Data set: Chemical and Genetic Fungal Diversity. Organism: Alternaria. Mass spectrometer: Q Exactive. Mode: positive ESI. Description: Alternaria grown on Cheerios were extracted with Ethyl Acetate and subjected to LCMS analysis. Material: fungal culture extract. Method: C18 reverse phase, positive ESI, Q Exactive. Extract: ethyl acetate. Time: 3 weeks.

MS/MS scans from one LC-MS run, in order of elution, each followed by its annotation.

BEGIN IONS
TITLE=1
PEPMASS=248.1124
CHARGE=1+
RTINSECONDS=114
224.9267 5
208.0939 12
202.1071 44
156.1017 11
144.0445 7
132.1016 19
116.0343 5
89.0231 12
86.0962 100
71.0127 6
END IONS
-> Ion C10H18NO6+, likely [M+H]+ of C10H17NO6; structure open. Likely class: Carboxylic acids and derivatives.

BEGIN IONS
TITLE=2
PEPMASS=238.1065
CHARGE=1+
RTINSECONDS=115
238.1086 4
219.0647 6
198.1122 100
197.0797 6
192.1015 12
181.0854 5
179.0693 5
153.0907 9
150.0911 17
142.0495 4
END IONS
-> The ion is C12H16NO4+. Likely class: Carboxylic acids and derivatives.

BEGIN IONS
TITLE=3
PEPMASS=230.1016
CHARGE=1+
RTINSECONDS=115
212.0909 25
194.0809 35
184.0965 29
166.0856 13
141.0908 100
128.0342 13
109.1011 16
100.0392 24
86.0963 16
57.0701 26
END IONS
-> Ion C10H16NO5+, likely [M+H]+ of C10H15NO5; structure open.

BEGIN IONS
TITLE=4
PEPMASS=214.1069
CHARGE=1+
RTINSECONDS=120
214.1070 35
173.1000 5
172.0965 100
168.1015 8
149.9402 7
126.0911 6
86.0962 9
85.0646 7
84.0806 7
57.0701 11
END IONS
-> Peaks explained: 172.0965 C8H14NO3+, 168.1015 C9H14NO2+, 86.0962 C5H12N+, 85.0646 C5H9O+, 84.0806 C5H10N+, 57.0701 C4H9+. The ion is C10H16NO4+.

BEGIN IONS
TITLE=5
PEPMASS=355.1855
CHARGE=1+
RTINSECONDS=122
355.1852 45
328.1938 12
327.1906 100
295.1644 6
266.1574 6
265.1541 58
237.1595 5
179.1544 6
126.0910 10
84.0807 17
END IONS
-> The ion is C17H27N2O6+.

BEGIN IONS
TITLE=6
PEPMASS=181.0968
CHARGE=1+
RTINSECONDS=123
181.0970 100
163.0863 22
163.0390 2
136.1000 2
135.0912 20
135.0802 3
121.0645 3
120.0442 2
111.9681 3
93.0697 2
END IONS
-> Peaks explained: 163.0863 C9H11N2O+, 135.0912 C8H11N2+. The ion is C9H13N2O2+.

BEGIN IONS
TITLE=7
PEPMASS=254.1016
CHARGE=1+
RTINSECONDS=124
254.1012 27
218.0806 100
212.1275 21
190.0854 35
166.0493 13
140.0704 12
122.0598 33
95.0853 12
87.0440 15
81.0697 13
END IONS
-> The ion is C12H16NO5+.

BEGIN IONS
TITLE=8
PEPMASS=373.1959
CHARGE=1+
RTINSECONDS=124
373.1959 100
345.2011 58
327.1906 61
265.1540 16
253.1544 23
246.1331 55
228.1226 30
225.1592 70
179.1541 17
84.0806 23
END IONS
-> The ion is C17H29N2O7+.

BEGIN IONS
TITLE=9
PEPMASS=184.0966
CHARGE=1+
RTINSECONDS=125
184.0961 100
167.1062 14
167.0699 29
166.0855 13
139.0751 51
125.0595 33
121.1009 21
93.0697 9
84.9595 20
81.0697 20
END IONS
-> The ion is C9H14NO3+.

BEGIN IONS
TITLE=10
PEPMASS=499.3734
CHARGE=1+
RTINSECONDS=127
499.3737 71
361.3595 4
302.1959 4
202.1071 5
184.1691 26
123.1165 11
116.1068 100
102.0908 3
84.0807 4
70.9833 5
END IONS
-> Fragment formulas: 202.1071 C9H16NO4+, 184.1691 C11H22NO+, 123.1165 C9H15+, 116.1068 C6H14NO+. Ion C27H51N2O6+, likely [M+H]+ of C27H50N2O6; structure open.

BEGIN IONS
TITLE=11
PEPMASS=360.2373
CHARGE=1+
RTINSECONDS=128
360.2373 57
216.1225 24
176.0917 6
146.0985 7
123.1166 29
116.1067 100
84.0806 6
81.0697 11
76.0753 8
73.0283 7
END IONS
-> Ion C18H34NO6+, likely [M+H]+ of C18H33NO6; structure open.

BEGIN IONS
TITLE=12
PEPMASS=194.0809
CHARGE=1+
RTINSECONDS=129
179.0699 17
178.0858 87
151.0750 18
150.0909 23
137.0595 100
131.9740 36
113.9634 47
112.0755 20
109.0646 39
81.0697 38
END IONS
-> Main product ions: 137.0595 C8H9O2+, 109.0646 C7H9O+, 81.0697 C6H9+. The ion is C10H12NO3+.

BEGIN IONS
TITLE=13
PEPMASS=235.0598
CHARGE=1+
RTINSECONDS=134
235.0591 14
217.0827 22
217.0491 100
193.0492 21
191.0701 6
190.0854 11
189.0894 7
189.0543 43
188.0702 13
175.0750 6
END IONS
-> Ion C12H11O5+, likely [M+H]+ of C12H10O5; structure open.
Ranked candidates for C12H10O5 [M+H]+: Cc1cc(=O)c2c(CC(=O)O)cc(O)cc2o1, p=12% | Anhydrobrazilic Acid, COc1ccc2c(=O)c(CC(=O)O)coc2c1, p=8% | 6-acetyl-5,7-dihydroxy-2-methylchromen-4-one, CC(=O)c1c(O)cc2oc(C)cc(=O)c2c1O, p=4% | other, p=76%

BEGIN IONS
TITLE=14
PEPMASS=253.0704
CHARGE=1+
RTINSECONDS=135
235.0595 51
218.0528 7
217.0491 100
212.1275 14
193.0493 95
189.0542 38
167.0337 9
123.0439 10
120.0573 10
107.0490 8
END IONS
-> Ion C12H13O6+, likely [M+H]+ of C12H12O6; structure open.
Ranked candidates for C12H12O6 [M+H]+: CC1(O)CC(=O)c2c(CC(=O)O)cc(O)cc2O1 (in silico), p=12% | other, p=88%

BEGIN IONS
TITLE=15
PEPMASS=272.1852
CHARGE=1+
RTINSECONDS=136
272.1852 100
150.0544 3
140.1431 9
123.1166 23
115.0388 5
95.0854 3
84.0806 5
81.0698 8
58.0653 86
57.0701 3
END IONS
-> Peaks explained: 140.1431 C9H18N+, 123.1166 C9H15+, 115.0388 C5H7O3+, 84.0806 C5H10N+, 81.0698 C6H9+, 58.0653 C3H8N+. Ion C14H26NO4+, likely [M+H]+ of C14H25NO4; structure open. Likely class: Fatty Acyls.
Ranked candidates for C14H25NO4 [M+H]+: COC(=O)CCC(=O)OC1CC(C)(C)NC(C)(C)C1, p=25% | CC1(C)CC(OC(=O)CCCC(=O)O)CC(C)(C)N1, p=23% | CC(CC(=O)OC1CC(C)(C)NC(C)(C)C1)C(=O)O, p=4% | other, p=48%

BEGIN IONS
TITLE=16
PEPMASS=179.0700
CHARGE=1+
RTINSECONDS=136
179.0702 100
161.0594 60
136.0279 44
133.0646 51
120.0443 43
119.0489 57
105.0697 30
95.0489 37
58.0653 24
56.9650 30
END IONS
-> Fragment formulas: 161.0594 C10H9O2+, 119.0489 C8H7O+. The ion is C10H11O3+.

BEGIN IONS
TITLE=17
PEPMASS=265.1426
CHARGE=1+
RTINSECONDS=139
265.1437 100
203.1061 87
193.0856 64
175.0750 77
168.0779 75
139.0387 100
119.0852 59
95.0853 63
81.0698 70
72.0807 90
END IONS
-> Ion C15H21O4+, likely [M+H]+ of C15H20O4; structure open.

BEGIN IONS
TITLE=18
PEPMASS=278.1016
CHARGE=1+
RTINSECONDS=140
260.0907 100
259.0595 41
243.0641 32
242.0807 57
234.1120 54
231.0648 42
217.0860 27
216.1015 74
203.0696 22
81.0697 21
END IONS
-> The ion is C14H16NO5+.

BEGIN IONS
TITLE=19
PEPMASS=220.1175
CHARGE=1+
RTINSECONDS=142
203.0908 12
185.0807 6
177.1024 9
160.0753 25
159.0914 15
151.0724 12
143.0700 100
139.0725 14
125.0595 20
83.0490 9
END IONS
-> Ion C9H18NO5+, likely [M+NH4]+ of C9H14O5; structure open.

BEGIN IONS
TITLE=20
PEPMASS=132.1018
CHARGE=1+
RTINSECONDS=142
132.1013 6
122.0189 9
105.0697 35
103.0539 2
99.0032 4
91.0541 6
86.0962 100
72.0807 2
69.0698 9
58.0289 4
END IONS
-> Ion C6H14NO2+, likely [M+H]+ of C6H13NO2; structure open. Likely class: Carboxylic acids and derivatives.
Ranked candidates for C6H13NO2 [M+H]+: Leucine, CC(C)CC(N)C(=O)O, p=15% | Isoleucine, CCC(C)C(N)C(=O)O, p=4% | Norleucine, CCCCC(N)C(=O)O, p=4% | other, p=77%
